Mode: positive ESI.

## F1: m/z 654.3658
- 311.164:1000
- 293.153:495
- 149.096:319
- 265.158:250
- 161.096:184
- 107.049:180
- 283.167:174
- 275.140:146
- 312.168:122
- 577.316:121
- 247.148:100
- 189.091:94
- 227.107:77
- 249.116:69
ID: C37H52NO9+; most likely C37H48O9 as [M+NH4]+. No structure assigned. Likely class: Prenol lipids. (p = 0.99). It comes off at 11.2 min.
Peak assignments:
- 577.316: C35H45O7+ (C2H7NO2 lost)
- 311.164: C20H23O3+
- 293.153: C20H21O2+
- 283.167: C19H23O2+
- 265.158: C19H21O+
- 247.148: C19H19+
- 227.107: C15H15O2+
- 189.091: C12H13O2+
- 161.096: C11H13O+
- 149.096: C10H13O+
- 107.049: C7H7O+

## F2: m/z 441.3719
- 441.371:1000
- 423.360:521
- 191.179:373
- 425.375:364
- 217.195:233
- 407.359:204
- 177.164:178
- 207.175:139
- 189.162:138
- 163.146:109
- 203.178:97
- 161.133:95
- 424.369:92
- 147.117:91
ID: The ion is C30H49O2+. (p = 1.00). It comes off at 11.3 min.
Peak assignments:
- 441.371: C30H49O2+ (precursor)
- 424.369: C30H48O+•
- 423.360: C30H47O+ (H2O lost)
- 217.195: C16H25+
- 207.175: C14H23O+
- 203.178: C15H23+
- 191.179: C14H23+
- 177.164: C13H21+
- 161.133: C12H17+
- 147.117: C11H15+

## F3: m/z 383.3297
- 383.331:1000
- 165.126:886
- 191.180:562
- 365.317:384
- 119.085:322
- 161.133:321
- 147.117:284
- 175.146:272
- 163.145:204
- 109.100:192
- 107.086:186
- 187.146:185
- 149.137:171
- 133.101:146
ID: The ion is C27H43O+. (p = 0.98). It comes off at 11.4 min.
Peak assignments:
- 383.331: C27H43O+ (precursor)
- 365.317: C27H41+ (H2O lost)
- 165.126: C11H17O+
- 161.133: C12H17+
- 147.117: C11H15+
- 119.085: C9H11+
- 109.100: C8H13+

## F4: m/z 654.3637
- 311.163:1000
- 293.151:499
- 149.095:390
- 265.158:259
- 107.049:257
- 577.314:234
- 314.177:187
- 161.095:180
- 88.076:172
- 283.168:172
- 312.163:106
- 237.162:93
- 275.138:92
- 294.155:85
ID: C37H52NO9+; most likely C37H48O9 as [M+NH4]+. No structure assigned. (p = 0.97). It comes off at 11.4 min.
Peak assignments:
- 577.314: C35H45O7+ (C2H7NO2 lost)
- 312.163: C12H26NO8+
- 311.163: C20H23O3+
- 293.151: C20H21O2+
- 283.168: C19H23O2+
- 265.158: C19H21O+
- 237.162: C18H21+
- 161.095: C11H13O+
- 149.095: C10H13O+
- 107.049: C7H7O+

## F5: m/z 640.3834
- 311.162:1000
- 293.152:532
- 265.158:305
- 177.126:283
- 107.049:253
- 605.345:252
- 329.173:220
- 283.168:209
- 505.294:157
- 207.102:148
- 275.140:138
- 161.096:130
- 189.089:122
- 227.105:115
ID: C37H54NO8+; most likely C37H50O8 as [M+NH4]+. No structure assigned. Likely class: Prenol lipids. (p = 0.98). It comes off at 11.5 min.
Peak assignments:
- 605.345: C37H49O7+ (H2O + NH3 lost)
- 505.294: C32H41O5+
- 329.173: C20H25O4+
- 311.162: C20H23O3+
- 293.152: C20H21O2+
- 283.168: C19H23O2+
- 265.158: C19H21O+
- 227.105: C15H15O2+
- 207.102: C12H15O3+
- 189.089: C12H13O2+
- 177.126: C12H17O+
- 161.096: C11H13O+
- 107.049: C7H7O+

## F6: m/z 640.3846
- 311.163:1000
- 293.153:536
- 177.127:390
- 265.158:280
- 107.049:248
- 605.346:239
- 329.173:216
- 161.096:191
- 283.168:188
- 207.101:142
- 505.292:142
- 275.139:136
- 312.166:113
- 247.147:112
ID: C37H54NO8+; most likely C37H50O8 as [M+NH4]+. No structure assigned. Likely class: Prenol lipids. (p = 0.99). It comes off at 11.5 min.
Peak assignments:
- 605.346: C37H49O7+ (H2O + NH3 lost)
- 505.292: C32H41O5+
- 329.173: C20H25O4+
- 311.163: C20H23O3+
- 293.153: C20H21O2+
- 283.168: C19H23O2+
- 265.158: C19H21O+
- 247.147: C19H19+
- 207.101: C12H15O3+
- 177.127: C12H17O+
- 161.096: C11H13O+
- 107.049: C7H7O+

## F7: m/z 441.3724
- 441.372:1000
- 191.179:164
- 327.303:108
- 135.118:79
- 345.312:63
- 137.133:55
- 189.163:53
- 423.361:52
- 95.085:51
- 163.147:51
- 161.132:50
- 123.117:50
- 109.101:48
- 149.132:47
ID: The ion is C30H49O2+. (p = 1.00). It comes off at 11.5 min.
Peak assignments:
- 441.372: C30H49O2+ (precursor)
- 423.361: C30H47O+ (H2O lost)
- 345.312: C24H41O+ (C6H8O lost)
- 327.303: C24H39+
- 191.179: C14H23+
- 189.163: C14H21+
- 163.147: C12H19+
- 161.132: C12H17+
- 149.132: C11H17+
- 137.133: C10H17+
- 123.117: C9H15+
- 109.101: C8H13+
- 95.085: C7H11+

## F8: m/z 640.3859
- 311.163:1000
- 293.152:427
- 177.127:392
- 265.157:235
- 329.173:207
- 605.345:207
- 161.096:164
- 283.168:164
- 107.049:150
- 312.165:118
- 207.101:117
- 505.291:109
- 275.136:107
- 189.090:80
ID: C37H54NO8+; most likely C37H50O8 as [M+NH4]+. No structure assigned. Likely class: Prenol lipids. (p = 0.99). It comes off at 11.5 min.
Peak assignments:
- 605.345: C37H49O7+ (H2O + NH3 lost)
- 505.291: C32H41O5+
- 329.173: C20H25O4+
- 311.163: C20H23O3+
- 293.152: C20H21O2+
- 283.168: C19H23O2+
- 265.157: C19H21O+
- 207.101: C12H15O3+
- 189.090: C12H13O2+
- 177.127: C12H17O+
- 161.096: C11H13O+
- 107.049: C7H7O+

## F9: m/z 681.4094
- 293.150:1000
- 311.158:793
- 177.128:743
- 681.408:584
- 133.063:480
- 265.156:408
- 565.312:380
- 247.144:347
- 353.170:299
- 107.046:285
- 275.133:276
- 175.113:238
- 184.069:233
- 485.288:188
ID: The ion is C39H57N2O8+. Another ion of the same compound would help confirm this. (p = 0.96). It comes off at 11.5 min.
Peak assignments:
- 681.408: C39H57N2O8+ (precursor)
- 565.312: C34H45O7+
- 485.288: C29H41O6+
- 353.170: C17H25N2O6+
- 311.158: C15H23N2O5+
- 293.150: C15H21N2O4+
- 265.156: C19H21O+
- 247.144: C14H19N2O2+

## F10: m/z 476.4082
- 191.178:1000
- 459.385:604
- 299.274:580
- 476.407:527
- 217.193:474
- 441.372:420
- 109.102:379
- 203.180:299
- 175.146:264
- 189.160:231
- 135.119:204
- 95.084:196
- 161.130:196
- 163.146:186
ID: C30H54NO3+; most likely C30H50O3 as [M+NH4]+. No structure assigned. (p = 0.94). It comes off at 11.5 min.
Peak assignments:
- 476.407: C30H54NO3+ (precursor)
- 459.385: C30H51O3+ (NH3 lost)
- 441.372: C30H49O2+ (H2O + NH3 lost)
- 299.274: C22H35+
- 217.193: C16H25+
- 191.178: C14H23+
- 109.102: C8H13+

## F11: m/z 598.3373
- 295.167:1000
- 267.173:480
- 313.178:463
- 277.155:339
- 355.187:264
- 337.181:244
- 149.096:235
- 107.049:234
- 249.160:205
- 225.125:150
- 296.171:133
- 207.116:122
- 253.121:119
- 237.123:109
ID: C34H48NO8+; most likely C34H44O8 as [M+NH4]+. No structure assigned. Likely class: Prenol lipids. (p = 0.98). It comes off at 11.6 min.
Peak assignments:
- 355.187: C22H27O4+
- 313.178: C20H25O3+
- 295.167: C20H23O2+
- 267.173: C19H23O+
- 253.121: C17H17O2+
- 207.116: C16H15+
- 149.096: C10H13O+
- 107.049: C7H7O+

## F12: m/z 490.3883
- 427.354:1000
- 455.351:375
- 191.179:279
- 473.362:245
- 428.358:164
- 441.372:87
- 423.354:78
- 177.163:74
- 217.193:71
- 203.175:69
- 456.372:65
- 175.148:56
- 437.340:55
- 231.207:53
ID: C30H52NO4+; most likely C30H48O4 as [M+NH4]+. No structure assigned. (p = 0.94). It comes off at 11.6 min.
Peak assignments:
- 473.362: C30H49O4+ (NH3 lost)
- 455.351: C30H47O3+ (H2O + NH3 lost)
- 437.340: C30H45O2+ (2 H2O + NH3 lost)
- 427.354: C29H47O2+ (CH5NO2 lost)
- 217.193: C16H25+
- 191.179: C14H23+
- 177.163: C13H21+
- 175.148: C13H19+

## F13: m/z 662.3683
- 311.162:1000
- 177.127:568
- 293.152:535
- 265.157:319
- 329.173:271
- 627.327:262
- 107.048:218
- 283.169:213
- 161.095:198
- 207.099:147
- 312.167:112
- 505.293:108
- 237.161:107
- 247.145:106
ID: The ion is C37H53NNaO8+. Another ion of the same compound would help confirm this. (p = 0.90). It comes off at 11.6 min.
Peak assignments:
- 293.152: C20H21O2+
- 283.169: C19H23O2+
- 265.157: C19H21O+
- 207.099: C10H16NaO3+
- 177.127: C12H17O+
- 161.095: C11H13O+
- 107.048: C7H7O+

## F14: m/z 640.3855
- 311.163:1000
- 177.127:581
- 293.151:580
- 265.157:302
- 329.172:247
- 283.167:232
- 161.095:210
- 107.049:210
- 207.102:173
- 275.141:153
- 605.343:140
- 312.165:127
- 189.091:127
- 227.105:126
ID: C37H54NO8+; most likely C37H50O8 as [M+NH4]+. No structure assigned. Likely class: Prenol lipids. (p = 0.99). It comes off at 11.6 min.
Peak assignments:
- 605.343: C37H49O7+ (H2O + NH3 lost)
- 329.172: C20H25O4+
- 311.163: C20H23O3+
- 293.151: C20H21O2+
- 283.167: C19H23O2+
- 275.141: C20H19O+
- 265.157: C19H21O+
- 227.105: C15H15O2+
- 207.102: C12H15O3+
- 189.091: C12H13O2+
- 177.127: C12H17O+
- 161.095: C11H13O+
- 107.049: C7H7O+

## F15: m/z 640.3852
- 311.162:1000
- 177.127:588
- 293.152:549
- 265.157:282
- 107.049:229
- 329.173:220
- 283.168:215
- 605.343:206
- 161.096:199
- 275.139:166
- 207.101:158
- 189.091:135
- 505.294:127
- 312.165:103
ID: C37H54NO8+; most likely C37H50O8 as [M+NH4]+. No structure assigned. Likely class: Prenol lipids. (p = 0.99). It comes off at 11.6 min.
Peak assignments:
- 605.343: C37H49O7+ (H2O + NH3 lost)
- 505.294: C32H41O5+
- 329.173: C20H25O4+
- 311.162: C20H23O3+
- 293.152: C20H21O2+
- 283.168: C19H23O2+
- 265.157: C19H21O+
- 207.101: C12H15O3+
- 189.091: C12H13O2+
- 177.127: C12H17O+
- 161.096: C11H13O+
- 107.049: C7H7O+

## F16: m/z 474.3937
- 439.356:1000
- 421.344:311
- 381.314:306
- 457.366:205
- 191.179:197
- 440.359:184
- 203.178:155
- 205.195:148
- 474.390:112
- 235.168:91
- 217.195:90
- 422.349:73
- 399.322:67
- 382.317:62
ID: The ion is C30H52NO3+. (p = 1.00). It comes off at 11.7 min.
Peak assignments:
- 474.390: C30H52NO3+ (precursor)
- 457.366: C30H49O3+ (NH3 lost)
- 439.356: C30H47O2+ (H2O + NH3 lost)
- 421.344: C30H45O+ (2 H2O + NH3 lost)
- 381.314: C27H41O+ (C3H11NO2 lost)
- 235.168: C15H23O2+
- 217.195: C16H25+
- 205.195: C15H25+
- 203.178: C15H23+
- 191.179: C14H23+

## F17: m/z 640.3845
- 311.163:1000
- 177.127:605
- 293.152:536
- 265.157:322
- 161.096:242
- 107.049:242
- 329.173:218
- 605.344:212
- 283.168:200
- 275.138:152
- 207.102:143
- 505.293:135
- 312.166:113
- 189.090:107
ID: C37H54NO8+; most likely C37H50O8 as [M+NH4]+. No structure assigned. (p = 0.99). It comes off at 11.7 min.
Peak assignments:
- 605.344: C37H49O7+ (H2O + NH3 lost)
- 505.293: C32H41O5+
- 329.173: C20H25O4+
- 311.163: C20H23O3+
- 293.152: C20H21O2+
- 283.168: C19H23O2+
- 265.157: C19H21O+
- 207.102: C12H15O3+
- 189.090: C12H13O2+
- 177.127: C12H17O+
- 161.096: C11H13O+
- 107.049: C7H7O+

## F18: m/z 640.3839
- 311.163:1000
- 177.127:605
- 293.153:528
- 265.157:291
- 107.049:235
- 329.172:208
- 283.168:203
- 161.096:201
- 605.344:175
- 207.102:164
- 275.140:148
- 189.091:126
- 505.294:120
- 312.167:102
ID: C37H54NO8+; most likely C37H50O8 as [M+NH4]+. No structure assigned. (p = 0.99). It comes off at 11.7 min.
Peak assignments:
- 605.344: C37H49O7+ (H2O + NH3 lost)
- 505.294: C32H41O5+
- 329.172: C20H25O4+
- 311.163: C20H23O3+
- 293.153: C20H21O2+
- 283.168: C19H23O2+
- 275.140: C20H19O+
- 265.157: C19H21O+
- 207.102: C12H15O3+
- 189.091: C12H13O2+
- 177.127: C12H17O+
- 161.096: C11H13O+
- 107.049: C7H7O+

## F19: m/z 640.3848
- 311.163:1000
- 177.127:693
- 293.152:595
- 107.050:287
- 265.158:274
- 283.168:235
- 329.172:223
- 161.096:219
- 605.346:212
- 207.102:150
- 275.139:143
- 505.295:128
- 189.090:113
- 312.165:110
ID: C37H54NO8+; most likely C37H50O8 as [M+NH4]+. No structure assigned. Likely class: Prenol lipids. (p = 0.99). It comes off at 11.7 min.
Peak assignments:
- 605.346: C37H49O7+ (H2O + NH3 lost)
- 505.295: C32H41O5+
- 329.172: C20H25O4+
- 311.163: C20H23O3+
- 293.152: C20H21O2+
- 283.168: C19H23O2+
- 265.158: C19H21O+
- 207.102: C12H15O3+
- 189.090: C12H13O2+
- 177.127: C12H17O+
- 161.096: C11H13O+
- 107.050: C7H7O+

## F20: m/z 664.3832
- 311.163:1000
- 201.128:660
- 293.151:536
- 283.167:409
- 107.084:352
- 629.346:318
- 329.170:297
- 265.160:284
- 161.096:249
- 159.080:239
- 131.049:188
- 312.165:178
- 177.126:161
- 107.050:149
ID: C39H54NO8+; most likely C39H50O8 as [M+NH4]+. No structure assigned. Likely class: Prenol lipids. (p = 0.97). It comes off at 11.7 min.
Peak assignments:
- 629.346: C39H49O7+ (H2O + NH3 lost)
- 311.163: C20H23O3+
- 293.151: C20H21O2+
- 283.167: C19H23O2+
- 201.128: C14H17O+
- 177.126: C12H17O+
- 161.096: C11H13O+
- 159.080: C11H11O+
- 131.049: C9H7O+
- 107.084: C8H11+

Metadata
Source given for the study: eudicotyledons
Acquired on: Maxis II q-TOF
Study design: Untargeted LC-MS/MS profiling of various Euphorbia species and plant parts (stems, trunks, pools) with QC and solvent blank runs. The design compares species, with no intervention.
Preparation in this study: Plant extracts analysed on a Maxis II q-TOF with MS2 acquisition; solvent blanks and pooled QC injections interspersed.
Data set: Various plant parts
